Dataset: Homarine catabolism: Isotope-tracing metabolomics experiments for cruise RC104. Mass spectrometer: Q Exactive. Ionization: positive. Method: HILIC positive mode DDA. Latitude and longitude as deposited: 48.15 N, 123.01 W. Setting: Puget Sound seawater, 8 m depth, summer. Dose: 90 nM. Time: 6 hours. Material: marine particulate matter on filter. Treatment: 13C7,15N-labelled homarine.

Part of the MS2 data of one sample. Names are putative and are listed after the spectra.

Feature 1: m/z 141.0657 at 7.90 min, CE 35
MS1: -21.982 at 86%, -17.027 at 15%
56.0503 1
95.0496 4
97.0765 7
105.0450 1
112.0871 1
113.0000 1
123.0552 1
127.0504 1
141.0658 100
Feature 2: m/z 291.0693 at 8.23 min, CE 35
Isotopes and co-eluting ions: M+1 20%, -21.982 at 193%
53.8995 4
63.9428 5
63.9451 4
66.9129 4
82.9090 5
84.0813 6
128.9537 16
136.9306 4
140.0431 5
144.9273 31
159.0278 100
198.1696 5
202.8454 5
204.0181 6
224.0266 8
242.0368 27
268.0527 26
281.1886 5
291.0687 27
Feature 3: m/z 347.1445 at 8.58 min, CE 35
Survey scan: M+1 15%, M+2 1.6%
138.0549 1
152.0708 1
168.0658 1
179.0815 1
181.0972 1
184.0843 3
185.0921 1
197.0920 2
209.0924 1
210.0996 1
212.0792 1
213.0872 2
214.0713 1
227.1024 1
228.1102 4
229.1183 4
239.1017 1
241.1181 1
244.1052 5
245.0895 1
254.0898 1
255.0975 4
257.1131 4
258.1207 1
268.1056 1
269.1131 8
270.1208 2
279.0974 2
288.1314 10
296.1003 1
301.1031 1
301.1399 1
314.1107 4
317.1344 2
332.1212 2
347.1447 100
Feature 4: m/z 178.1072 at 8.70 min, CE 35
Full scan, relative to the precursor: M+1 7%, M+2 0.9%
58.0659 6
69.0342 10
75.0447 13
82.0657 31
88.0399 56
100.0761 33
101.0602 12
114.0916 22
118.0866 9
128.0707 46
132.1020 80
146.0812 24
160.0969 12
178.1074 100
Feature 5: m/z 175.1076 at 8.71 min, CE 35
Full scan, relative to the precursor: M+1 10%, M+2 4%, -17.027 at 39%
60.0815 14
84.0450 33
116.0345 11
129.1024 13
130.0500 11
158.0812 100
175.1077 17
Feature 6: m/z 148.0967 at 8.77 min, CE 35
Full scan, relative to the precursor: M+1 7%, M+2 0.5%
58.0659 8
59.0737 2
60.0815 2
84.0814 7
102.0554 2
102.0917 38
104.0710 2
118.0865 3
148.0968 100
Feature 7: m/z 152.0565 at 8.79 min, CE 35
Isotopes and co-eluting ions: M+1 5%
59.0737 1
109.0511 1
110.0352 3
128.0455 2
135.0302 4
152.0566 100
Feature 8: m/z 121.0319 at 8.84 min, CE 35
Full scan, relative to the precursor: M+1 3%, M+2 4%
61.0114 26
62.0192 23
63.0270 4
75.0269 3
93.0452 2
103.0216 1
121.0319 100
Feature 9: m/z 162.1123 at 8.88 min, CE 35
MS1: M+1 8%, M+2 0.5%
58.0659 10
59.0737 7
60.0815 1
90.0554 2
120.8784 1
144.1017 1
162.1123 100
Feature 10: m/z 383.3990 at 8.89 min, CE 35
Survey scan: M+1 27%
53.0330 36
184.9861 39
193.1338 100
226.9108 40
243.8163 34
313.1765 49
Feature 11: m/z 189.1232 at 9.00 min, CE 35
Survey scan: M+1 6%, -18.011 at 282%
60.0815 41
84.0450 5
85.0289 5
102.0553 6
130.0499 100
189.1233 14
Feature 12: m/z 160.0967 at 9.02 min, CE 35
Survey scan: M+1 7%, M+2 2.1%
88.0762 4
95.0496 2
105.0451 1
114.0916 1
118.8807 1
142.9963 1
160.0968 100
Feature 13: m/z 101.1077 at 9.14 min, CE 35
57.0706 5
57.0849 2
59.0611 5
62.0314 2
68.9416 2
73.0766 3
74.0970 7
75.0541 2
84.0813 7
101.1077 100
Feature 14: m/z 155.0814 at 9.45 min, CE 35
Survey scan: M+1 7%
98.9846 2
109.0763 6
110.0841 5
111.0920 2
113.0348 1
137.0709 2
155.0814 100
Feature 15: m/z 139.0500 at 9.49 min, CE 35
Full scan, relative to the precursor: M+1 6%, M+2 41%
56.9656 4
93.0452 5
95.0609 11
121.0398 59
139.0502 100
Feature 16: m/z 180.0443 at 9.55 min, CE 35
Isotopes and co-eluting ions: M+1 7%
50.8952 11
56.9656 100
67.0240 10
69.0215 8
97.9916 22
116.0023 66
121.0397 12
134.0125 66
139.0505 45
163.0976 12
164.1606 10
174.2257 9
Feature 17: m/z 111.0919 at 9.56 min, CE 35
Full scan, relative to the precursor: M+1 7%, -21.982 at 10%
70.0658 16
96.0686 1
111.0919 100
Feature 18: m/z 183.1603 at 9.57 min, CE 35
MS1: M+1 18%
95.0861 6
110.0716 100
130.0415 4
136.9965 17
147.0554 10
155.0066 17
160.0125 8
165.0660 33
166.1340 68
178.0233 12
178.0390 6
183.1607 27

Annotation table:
1 (141.0657): Composition C6H9N2O2+; not identified further.
Assigned peaks: 56.0503 C3H6N+ | 97.0765 C5H9N2+ | 105.0450 C6H5N2+ | 123.0552 C6H7N2O+ | 127.0504 C5H7N2O2+ | 141.0658 precursor
2 (291.0693): Composition C10H12N4NaO5+; not identified further. This ion alone may not settle the call.
Assigned peaks: 84.0813 C5H10N+ | 140.0431 C3H7N3NaO2+ | 159.0278 C5H4N4NaO+ | 291.0687 precursor
3 (347.1445): Ion C14H23N2O8+, likely [M+H]+ of C14H22N2O8; structure open. Class: Carboxylic acids and derivatives. Estimated probability 0.99.
Ranked candidates for C14H22N2O8 [M+H]+: Porphyra-334, COC1=C(NC(C(=O)O)C(C)O)CC(O)(CO)CC1=NCC(=O)O, p=12% | something else, p=88%
Assigned peaks: 138.0549 C7H8NO2+ | 152.0708 C8H10NO2+ | 168.0658 C8H10NO3+ | 179.0815 C9H11N2O2+ | 181.0972 C9H13N2O2+ | 184.0843 C8H12N2O3+• | 185.0921 C8H13N2O3+ | 197.0920 C9H13N2O3+ | 209.0924 C10H13N2O3+ | 213.0872 C9H13N2O4+ | 214.0713 C9H12NO5+ | 227.1024 C10H15N2O4+ | 228.1102 C10H16N2O4+• | 229.1183 C10H17N2O4+ | 241.1181 C11H17N2O4+ | 244.1052 C10H16N2O5+• | 245.0895 C10H15NO6+• | 255.0975 C11H15N2O5+ | 257.1131 C11H17N2O5+ | 258.1207 C11H18N2O5+• | 268.1056 C12H16N2O5+• | 269.1131 C12H17N2O5+ | 270.1208 C12H18N2O5+• | 279.0974 C13H15N2O5+ | 288.1314 C12H20N2O6+• | 296.1003 C13H16N2O6+• | 301.1031 C12H17N2O7+ | 301.1399 C13H21N2O6+ | 314.1107 C13H18N2O7+• | 317.1344 C13H21N2O7+ | 347.1447 precursor
4 (178.1072): Ion C7H16NO4+, likely [M+H]+ of C7H15NO4; structure open. Class: Carboxylic acids and derivatives.
Assigned peaks: 58.0659 C3H8N+ | 69.0342 C4H5O+ | 75.0447 C3H7O2+ | 82.0657 C5H8N+ | 88.0399 C3H6NO2+ | 100.0761 C5H10NO+ | 101.0602 C5H9O2+ | 114.0916 C6H12NO+ | 118.0866 C5H12NO2+ | 128.0707 C6H10NO2+ | 132.1020 C6H14NO2+ | 146.0812 C6H12NO3+ | 160.0969 C7H14NO3+ | 178.1074 precursor
5 (175.1076): Ion C7H15N2O3+, likely [M+H]+ of C7H14N2O3; structure open. Class: Carboxylic acids and derivatives. Estimated probability 0.94.
Ranked candidates for C7H14N2O3 [M+H]+: 4-amino-4-oxo-2-(propylamino)butanoic acid, CCCNC(CC(N)=O)C(=O)O, p=7% | Theanine, CCNC(=O)CCC(N)C(=O)O, p=7% | something else, p=86%
Assigned peaks: 60.0815 C3H10N+ | 84.0450 C4H6NO+ | 116.0345 C4H6NO3+ | 129.1024 C6H13N2O+ | 130.0500 C5H8NO3+ | 158.0812 C7H12NO3+ | 175.1077 precursor
6 (148.0967): Composition C6H14NO3+; not identified further. Class: Carboxylic acids and derivatives. Estimated probability 1.00.
Assigned peaks: 58.0659 C3H8N+ | 60.0815 C3H10N+ | 84.0814 C5H10N+ | 102.0554 C4H8NO2+ | 102.0917 C5H12NO+ | 104.0710 C4H10NO2+ | 118.0865 C5H12NO2+ | 148.0968 precursor
7 (152.0565): Composition C5H6N5O+; not identified further.
Assigned peaks: 109.0511 C4H5N4+ | 110.0352 C4H4N3O+ | 135.0302 C5H3N4O+ | 152.0566 precursor
8 (121.0319): Ion C4H9O2S+, likely [M+H]+ of C4H8O2S; structure open. Class: Carboxylic acids and derivatives.
Assigned peaks: 61.0114 C2H5S+ | 63.0270 C2H7S+ | 75.0269 C3H7S+ | 103.0216 C4H7OS+ | 121.0319 precursor
9 (162.1123): Composition C7H16NO3+; not identified further. Estimated probability 1.00.
Assigned peaks: 58.0659 C3H8N+ | 60.0815 C3H10N+ | 90.0554 C3H8NO2+ | 144.1017 C7H14NO2+ | 162.1123 precursor
10 (383.3990): No annotation.
11 (189.1232): Composition C8H17N2O3+; not identified further. Estimated probability 1.00.
Ranked candidates: DIBOA tetrahexose, C[N+](C)(C)C(CCC(N)=O)C(=O)[O-] as [M]+, p=30% | C[N+](C)(C)CC(CC(N)=O)C(=O)O as [M]+ (in silico), p=4% | something else, p=66%
Assigned peaks: 60.0815 C3H10N+ | 84.0450 C4H6NO+ | 85.0289 C4H5O2+ | 102.0553 C4H8NO2+ | 130.0499 C5H8NO3+ | 189.1233 precursor
12 (160.0967): Composition C7H14NO3+; not identified further. Estimated probability 0.99.
Assigned peaks: 88.0762 C4H10NO+ | 95.0496 C6H7O+ | 114.0916 C6H12NO+ | 160.0968 precursor
13 (101.1077): Ion C5H13N2+, likely [M+H]+ of C5H12N2; structure open. Class: Organonitrogen compounds. Estimated probability 0.94.
Assigned peaks: 57.0706 C4H9+ | 59.0611 C2H7N2+ | 73.0766 C3H9N2+ | 74.0970 C4H12N+ | 84.0813 C5H10N+ | 101.1077 precursor
14 (155.0814): Composition C7H11N2O2+; not identified further.
Ranked candidates for C7H10N2O2 [M+H]+: 2-(3,5-dimethylimidazol-4-yl)acetic acid, Cc1ncn(C)c1CC(=O)O, p=9% | 2-(2,3-dimethylimidazol-4-yl)acetic acid, Cc1ncc(CC(=O)O)n1C, p=3% | something else, p=88%
Assigned peaks: 109.0763 C6H9N2+ | 111.0920 C6H11N2+ | 113.0348 C4H5N2O2+ | 137.0709 C7H9N2O+ | 155.0814 precursor
15 (139.0500): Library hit: Urocanic acid; C6H6N2O2; [M+H]+; O=C(O)C=Cc1c[nH]cn1. Regioisomers cannot be ruled out by MS2. Compound class: Azoles. May be an in-source fragment of 16.
Assigned peaks: 93.0452 C5H5N2+ | 95.0609 C5H7N2+ | 121.0398 C6H5N2O+ | 139.0502 precursor
16 (180.0443): Not annotated.
17 (111.0919): Composition C6H11N2+; not identified further.
Assigned peaks: 70.0658 C4H8N+ | 111.0919 precursor
18 (183.1603): Composition C9H19N4+; not identified further.
Assigned peaks: 95.0861 C7H11+ | 110.0716 C5H8N3+ | 166.1340 C9H16N3+ | 183.1607 precursor
